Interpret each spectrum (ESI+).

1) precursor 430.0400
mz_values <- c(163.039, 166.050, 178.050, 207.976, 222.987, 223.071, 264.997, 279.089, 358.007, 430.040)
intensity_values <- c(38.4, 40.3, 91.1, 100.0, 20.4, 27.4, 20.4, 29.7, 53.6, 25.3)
assignment <- c("C9H7O3+", "C8H8NO3+", "C9H8NO3+", "C9H7BrN+", "C9H8BrN2+", "C10H11N2O4+", "C11H10BrN2O+", "C17H13NO3+•", "C17H13BrNO3+ loss of C2H4N2O", "precursor")
Likely formula C19H16BrN3O4 ([M+H]+, ion C19H17BrN3O4+).

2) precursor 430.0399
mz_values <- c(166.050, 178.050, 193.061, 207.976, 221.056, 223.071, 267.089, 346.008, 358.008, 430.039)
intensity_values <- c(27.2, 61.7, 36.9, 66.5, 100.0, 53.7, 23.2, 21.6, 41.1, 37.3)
assignment <- c("C8H8NO3+", "C9H8NO3+", "C9H9N2O3+", "C9H7BrN+", "C10H9N2O4+", "C10H11N2O4+", "C16H13NO3+•", "C16H13BrNO3+ loss of C3H4N2O", "C17H13BrNO3+ loss of C2H4N2O", "precursor")
Likely formula C19H16BrN3O4 ([M+H]+, ion C19H17BrN3O4+).

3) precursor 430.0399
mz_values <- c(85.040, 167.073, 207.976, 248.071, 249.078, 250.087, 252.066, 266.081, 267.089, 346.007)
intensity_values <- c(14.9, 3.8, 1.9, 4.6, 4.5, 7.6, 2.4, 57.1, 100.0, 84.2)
assignment <- c("C3H5N2O+", NA, NA, "C16H10NO2+", NA, "C16H12NO2+", NA, "C16H12NO3+", "C16H13NO3+•", "C16H13BrNO3+ loss of C3H4N2O")
Likely formula C19H16BrN3O4 ([M+H]+, ion C19H17BrN3O4+).

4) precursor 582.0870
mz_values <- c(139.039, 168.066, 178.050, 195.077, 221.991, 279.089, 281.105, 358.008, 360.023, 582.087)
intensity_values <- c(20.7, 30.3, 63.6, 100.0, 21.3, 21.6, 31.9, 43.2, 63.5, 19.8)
assignment <- c("C7H7O3+", "C8H10NO3+", "C9H8NO3+", "C9H11N2O3+", "C10H9BrN+", "C17H13NO3+•", "C17H15NO3+•", "C17H13BrNO3+", "C17H15BrNO3+", "precursor")
Likely formula C27H24BrN3O7 ([M+H]+, ion C27H25BrN3O7+).

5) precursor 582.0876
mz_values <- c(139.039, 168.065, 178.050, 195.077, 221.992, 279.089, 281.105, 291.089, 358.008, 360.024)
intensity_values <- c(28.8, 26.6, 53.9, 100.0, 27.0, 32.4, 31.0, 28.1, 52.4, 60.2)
assignment <- c("C7H7O3+", "C8H10NO3+", "C9H8NO3+", "C9H11N2O3+", "C10H9BrN+", "C17H13NO3+•", "C17H15NO3+•", "C18H13NO3+•", "C17H13BrNO3+", "C17H15BrNO3+")
Likely formula C27H24BrN3O7 ([M+H]+, ion C27H25BrN3O7+).

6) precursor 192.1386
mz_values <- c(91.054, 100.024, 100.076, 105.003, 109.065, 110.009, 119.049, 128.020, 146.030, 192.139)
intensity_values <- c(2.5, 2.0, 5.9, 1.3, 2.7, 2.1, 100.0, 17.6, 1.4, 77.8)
assignment <- c(NA, NA, "C5H10NO+ loss of C7H8", NA, NA, NA, "C8H7O+ loss of C4H11N", NA, NA, "precursor")
The ion is C12H18NO+.

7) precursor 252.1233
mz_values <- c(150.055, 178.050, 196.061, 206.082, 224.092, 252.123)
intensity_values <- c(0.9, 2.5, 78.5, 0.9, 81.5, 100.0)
assignment <- c(NA, NA, "C9H10NO4+ loss of C4H8", NA, "C11H14NO4+ loss of C2H4", "precursor")
The ion is C13H18NO4+. Class: Pyridines and derivatives.

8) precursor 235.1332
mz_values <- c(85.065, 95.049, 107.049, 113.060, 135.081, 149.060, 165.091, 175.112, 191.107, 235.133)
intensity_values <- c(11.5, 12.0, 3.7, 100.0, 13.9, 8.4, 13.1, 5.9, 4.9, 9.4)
assignment <- c("C5H9O+", "C6H7O+", NA, "C6H9O2+", "C9H11O+", "C9H9O2+ loss of C5H10O", "C10H13O2+ loss of C4H6O", "C12H15O+ loss of C2H4O2", "C12H15O2+ loss of C2H4O", "precursor")
The ion is C14H19O3+.

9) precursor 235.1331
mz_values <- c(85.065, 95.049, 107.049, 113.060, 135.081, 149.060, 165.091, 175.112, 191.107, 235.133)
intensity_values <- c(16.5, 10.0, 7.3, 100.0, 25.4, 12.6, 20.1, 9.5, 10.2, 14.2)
assignment <- c("C5H9O+", "C6H7O+", "C7H7O+", "C6H9O2+", "C9H11O+", "C9H9O2+ loss of C5H10O", "C10H13O2+ loss of C4H6O", "C12H15O+ loss of C2H4O2", "C12H15O2+ loss of C2H4O", "precursor")
The ion is C14H19O3+.

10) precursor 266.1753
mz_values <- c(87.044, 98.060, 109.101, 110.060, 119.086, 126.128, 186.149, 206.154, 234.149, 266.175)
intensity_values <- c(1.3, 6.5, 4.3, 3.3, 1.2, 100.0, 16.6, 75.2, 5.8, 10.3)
assignment <- c(NA, "C5H8NO+", "C8H13+", NA, NA, "C8H16N+", "C10H20NO2+ loss of C5H4O", "C13H20NO+ loss of C2H4O2", "C14H20NO2+ loss of CH4O", "precursor")
The ion is C15H24NO3+.

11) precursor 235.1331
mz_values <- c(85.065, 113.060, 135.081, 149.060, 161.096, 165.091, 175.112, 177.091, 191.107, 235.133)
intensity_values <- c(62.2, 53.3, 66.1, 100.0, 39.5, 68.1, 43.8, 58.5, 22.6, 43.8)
assignment <- c("C5H9O+", "C6H9O2+", "C9H11O+", "C9H9O2+ loss of C5H10O", "C11H13O+ loss of C3H6O2", "C10H13O2+ loss of C4H6O", "C12H15O+ loss of C2H4O2", "C11H13O2+ loss of C3H6O", "C12H15O2+ loss of C2H4O", "precursor")
The ion is C14H19O3+.

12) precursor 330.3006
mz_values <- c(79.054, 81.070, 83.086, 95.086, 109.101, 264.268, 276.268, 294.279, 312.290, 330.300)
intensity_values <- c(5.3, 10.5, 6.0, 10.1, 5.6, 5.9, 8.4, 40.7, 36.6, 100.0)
assignment <- c("C6H7+", "C6H9+", "C6H11+", "C7H11+", "C8H13+", "C18H34N+ loss of CH6O3", "C19H34N+ loss of 3 H2O", "C19H36NO+ loss of 2 H2O", "C19H38NO2+ loss of H2O", "precursor")
Likely formula C19H39NO3 ([M+H]+, ion C19H40NO3+).

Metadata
Instrument: Q Exactive
Preparation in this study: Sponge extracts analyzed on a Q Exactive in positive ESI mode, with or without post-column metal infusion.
Sample: material: sponge extract; method: positive mode, no metal infusion
Data set: 06102022 QE pos-mode
